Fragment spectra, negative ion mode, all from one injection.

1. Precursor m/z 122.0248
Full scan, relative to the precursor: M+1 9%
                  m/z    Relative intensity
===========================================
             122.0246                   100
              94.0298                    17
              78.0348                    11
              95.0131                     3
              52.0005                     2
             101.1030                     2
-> Peaks explained: 95.0131 C5H3O2-, 94.0298 C5H4NO-, 78.0348 C5H4N-. Likely formula C6H5NO2 ([M-H]-, ion C6H4NO2-). RT 1.7 min. Collision energy 30.
Chance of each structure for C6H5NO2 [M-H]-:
- Picolinic acid, O=C(O)c1ccccn1 (0.14)
- 2-(furan-2-yl)-2-hydroxyacetonitrile, N#CC(O)c1ccco1 (0.03)
- 2-aminocyclohexa-2,5-diene-1,4-dione, NC1=CC(=O)C=CC1=O (0.03)
- none of these (0.80)

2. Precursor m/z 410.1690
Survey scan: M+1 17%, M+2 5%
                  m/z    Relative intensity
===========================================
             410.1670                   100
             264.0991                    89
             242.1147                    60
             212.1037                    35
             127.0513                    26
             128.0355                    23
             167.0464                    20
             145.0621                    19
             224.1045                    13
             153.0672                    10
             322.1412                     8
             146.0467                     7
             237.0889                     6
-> Ion formula C17H24N5O7-; adduct and structure open. Likely class: Polypeptides. RT 1.7 min. Collision energy 30.

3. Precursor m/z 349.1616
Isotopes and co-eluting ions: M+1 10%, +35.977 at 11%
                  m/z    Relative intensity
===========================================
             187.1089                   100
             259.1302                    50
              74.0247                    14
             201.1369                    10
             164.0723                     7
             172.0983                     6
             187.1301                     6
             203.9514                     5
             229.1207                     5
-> Fragment formulas: 259.1302 C11H19N2O5-, 187.1089 C8H15N2O3-, 172.0983 C8H14NO3-, 164.0723 C9H10NO2-, 74.0247 C2H4NO2-. Likely formula C14H26N2O8 ([M-H]-, ion C14H25N2O8-). Likely class: Carboxylic acids and derivatives. RT 1.8 min. Collision energy 30.

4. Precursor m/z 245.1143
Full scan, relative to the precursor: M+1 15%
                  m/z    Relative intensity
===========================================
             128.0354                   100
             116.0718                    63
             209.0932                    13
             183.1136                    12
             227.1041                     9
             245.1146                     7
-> Fragment formulas: 128.0354 C5H6NO3-, 116.0718 C5H10NO2-. Ion formula C10H17N2O5-; adduct and structure open. Likely class: Carboxylic acids and derivatives. RT 1.8 min. Collision energy 30.

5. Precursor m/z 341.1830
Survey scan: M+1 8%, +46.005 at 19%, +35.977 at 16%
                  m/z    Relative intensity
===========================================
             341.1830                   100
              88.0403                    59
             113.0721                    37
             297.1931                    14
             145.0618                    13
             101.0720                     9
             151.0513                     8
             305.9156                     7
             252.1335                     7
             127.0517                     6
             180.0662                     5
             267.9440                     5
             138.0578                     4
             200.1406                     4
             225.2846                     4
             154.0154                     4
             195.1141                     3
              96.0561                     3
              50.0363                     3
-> Fragments: 297.1931 C14H25N4O3-, 145.0618 C5H9N2O3-, 113.0721 C5H9N2O-, 88.0403 C3H6NO2-. Likely formula C15H26N4O5 ([M-H]-, ion C15H25N4O5-). Likely class: Polypeptides. RT 1.8 min. Collision energy 30.
Chance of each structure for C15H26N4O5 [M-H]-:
- CC(NC(=O)CNC(=O)C(NC(=O)C1CCCN1)C(C)C)C(=O)O (in silico) (0.18)
- none of these (0.82)

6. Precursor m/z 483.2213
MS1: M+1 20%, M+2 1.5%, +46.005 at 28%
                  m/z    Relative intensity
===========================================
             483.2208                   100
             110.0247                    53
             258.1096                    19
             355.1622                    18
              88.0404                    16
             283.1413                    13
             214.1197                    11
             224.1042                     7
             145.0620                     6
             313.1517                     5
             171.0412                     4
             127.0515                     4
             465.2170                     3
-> Peaks explained: 355.1622 C15H23N4O6-, 258.1096 C10H16N3O5-, 110.0247 C5H4NO2-. Likely formula C20H32N6O8 ([M-H]-, ion C20H31N6O8-). Likely class: Polypeptides. RT 1.8 min. Collision energy 30.

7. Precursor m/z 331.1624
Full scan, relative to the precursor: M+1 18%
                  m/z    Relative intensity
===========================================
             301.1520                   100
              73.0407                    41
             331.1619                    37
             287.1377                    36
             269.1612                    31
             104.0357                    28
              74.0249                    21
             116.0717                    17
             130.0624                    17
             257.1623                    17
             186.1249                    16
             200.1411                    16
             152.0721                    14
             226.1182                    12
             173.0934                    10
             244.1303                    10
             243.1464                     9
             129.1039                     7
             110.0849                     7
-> Likely formula C13H24N4O6 ([M-H]-, ion C13H23N4O6-). Likely class: Polypeptides. RT 1.9 min. Collision energy 30.

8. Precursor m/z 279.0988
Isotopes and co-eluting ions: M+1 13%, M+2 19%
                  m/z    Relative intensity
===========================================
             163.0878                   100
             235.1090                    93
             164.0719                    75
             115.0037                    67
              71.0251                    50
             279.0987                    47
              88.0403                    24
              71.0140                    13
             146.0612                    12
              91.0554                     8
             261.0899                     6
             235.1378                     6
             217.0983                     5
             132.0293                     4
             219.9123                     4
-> Fragment formulas: 235.1090 C12H15N2O3-, 164.0719 C9H10NO2-, 163.0878 C9H11N2O-, 115.0037 C4H3O4-, 88.0403 C3H6NO2-, 71.0251 C2H3N2O-. Ion formula C13H15N2O5-; adduct and structure open. Likely class: Carboxylic acids and derivatives. RT 1.9 min. Collision energy 30.

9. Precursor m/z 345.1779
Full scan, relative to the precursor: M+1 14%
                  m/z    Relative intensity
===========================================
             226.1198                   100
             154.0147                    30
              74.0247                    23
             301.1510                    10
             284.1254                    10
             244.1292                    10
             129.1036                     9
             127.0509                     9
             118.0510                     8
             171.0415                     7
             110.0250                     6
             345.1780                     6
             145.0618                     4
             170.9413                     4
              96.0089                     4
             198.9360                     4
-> Assigned ions: 226.1198 C10H16N3O3-, 154.0147 C6H4NO4-, 74.0247 C2H4NO2-. Likely formula C14H26N4O6 ([M-H]-, ion C14H25N4O6-). RT 1.9 min. Collision energy 30.
Chance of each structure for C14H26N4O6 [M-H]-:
- Leu-Asn-Thr, CC(C)CC(N)C(=O)NC(CC(N)=O)C(=O)NC(C(=O)O)C(C)O (0.09)
- Ile-Asn-Thr, CCC(C)C(N)C(=O)NC(CC(N)=O)C(=O)NC(C(=O)O)C(C)O (0.05)
- none of these (0.86)

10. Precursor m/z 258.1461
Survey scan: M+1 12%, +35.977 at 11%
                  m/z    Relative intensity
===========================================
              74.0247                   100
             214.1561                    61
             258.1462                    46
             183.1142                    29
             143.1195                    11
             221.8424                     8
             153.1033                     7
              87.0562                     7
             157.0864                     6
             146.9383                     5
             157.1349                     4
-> Ion formula C11H20N3O4-; adduct and structure open. May be an in-source fragment. RT 1.9 min. Collision energy 30.

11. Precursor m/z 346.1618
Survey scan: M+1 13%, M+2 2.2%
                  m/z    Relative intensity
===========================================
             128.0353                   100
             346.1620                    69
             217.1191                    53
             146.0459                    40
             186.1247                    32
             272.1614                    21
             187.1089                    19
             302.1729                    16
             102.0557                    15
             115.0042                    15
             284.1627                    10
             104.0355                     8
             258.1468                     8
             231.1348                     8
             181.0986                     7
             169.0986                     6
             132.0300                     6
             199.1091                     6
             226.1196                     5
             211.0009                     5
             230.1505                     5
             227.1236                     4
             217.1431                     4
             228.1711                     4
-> Fragments: 217.1191 C9H17N2O4-, 146.0459 C5H8NO4-, 128.0353 C5H6NO3-. Likely formula C14H25N3O7 ([M-H]-, ion C14H24N3O7-). Likely class: Polypeptides. RT 2.0 min. Collision energy 30.
Chance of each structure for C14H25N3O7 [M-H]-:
- Leu-Ser-Glu, CC(C)CC(N)C(=O)NC(CO)C(=O)NC(CCC(=O)O)C(=O)O (0.06)
- Ile-Ser-Glu, CCC(C)C(N)C(=O)NC(CO)C(=O)NC(CCC(=O)O)C(=O)O (0.03)
- Ser-Leu-Glu, CC(C)CC(NC(=O)C(N)CO)C(=O)NC(CCC(=O)O)C(=O)O (0.03)
- none of these (0.88)

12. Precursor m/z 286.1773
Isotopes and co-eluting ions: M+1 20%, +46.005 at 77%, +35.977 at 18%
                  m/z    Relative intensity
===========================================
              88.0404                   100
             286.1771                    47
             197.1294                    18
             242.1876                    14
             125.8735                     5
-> Ion formula C13H24N3O4-; adduct and structure open. Likely class: Polypeptides. RT 2.0 min. Collision energy 30.

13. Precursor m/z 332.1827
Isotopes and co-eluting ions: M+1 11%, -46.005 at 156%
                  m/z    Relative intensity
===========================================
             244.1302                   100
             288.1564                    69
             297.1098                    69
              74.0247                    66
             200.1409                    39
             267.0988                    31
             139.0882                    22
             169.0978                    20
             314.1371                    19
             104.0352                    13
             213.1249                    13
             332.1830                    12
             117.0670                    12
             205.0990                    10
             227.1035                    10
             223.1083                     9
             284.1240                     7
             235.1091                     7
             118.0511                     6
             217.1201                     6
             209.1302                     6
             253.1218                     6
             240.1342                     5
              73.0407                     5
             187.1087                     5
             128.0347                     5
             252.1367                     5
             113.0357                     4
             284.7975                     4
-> Fragments: 288.1564 C12H22N3O5-, 244.1302 C10H18N3O4-, 200.1409 C9H18N3O2-, 169.0978 C8H13N2O2-, 139.0882 C7H11N2O-, 74.0247 C2H4NO2-. Ion formula C14H26N3O6-; adduct and structure open. Likely class: Polypeptides. RT 2.0 min. Collision energy 30.

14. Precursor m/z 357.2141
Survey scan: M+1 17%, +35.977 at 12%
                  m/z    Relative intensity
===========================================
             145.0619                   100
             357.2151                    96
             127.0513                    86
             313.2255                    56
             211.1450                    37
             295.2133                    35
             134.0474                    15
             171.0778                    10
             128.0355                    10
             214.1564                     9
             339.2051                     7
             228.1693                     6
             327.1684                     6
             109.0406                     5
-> Ion formula C16H29N4O5-; adduct and structure open. Likely class: Polypeptides. RT 2.0 min. Collision energy 30.

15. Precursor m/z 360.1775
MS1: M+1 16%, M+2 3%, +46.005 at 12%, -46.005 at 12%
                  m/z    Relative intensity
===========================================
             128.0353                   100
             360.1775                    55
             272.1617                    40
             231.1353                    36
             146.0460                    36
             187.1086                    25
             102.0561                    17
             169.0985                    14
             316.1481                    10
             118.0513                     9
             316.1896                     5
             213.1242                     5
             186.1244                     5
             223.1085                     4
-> Ion formula C15H26N3O7-; adduct and structure open. RT 2.1 min. Collision energy 30.

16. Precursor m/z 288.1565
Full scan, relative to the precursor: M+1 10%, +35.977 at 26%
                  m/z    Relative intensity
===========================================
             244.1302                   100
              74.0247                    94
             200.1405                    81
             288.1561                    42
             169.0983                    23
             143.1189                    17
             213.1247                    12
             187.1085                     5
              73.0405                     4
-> Ion formula C12H22N3O5-; adduct and structure open. May be an in-source fragment of scan 13. RT 2.1 min. Collision energy 30.

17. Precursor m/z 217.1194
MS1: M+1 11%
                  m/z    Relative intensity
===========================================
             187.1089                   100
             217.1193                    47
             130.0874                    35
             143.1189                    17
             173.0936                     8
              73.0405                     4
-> Ion formula C9H17N2O4-; adduct and structure open. May be an in-source fragment. RT 2.1 min. Collision energy 30.

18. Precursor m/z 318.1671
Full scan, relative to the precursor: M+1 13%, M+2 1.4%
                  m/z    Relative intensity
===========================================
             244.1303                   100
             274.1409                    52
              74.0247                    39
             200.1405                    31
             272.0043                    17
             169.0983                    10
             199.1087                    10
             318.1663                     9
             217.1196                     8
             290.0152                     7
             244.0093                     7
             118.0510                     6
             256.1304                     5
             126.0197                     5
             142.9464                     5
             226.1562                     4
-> Ion formula C13H24N3O6-; adduct and structure open. RT 2.1 min. Collision energy 30.

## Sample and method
Organism or sample type: Lacticaseibacillus casei
Mass spectrometer: Thermo Orbitrap Exploris 120
Study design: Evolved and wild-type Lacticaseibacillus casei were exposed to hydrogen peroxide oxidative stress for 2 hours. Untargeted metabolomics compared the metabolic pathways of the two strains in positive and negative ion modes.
Material: bacterial cells
Genotype: wild type
Dose: 1.5 mM
Time: 2 hours
Treatment: hydrogen peroxide oxidative stress
Method: negative ion mode, reversed phase
Medium: MRS
Project: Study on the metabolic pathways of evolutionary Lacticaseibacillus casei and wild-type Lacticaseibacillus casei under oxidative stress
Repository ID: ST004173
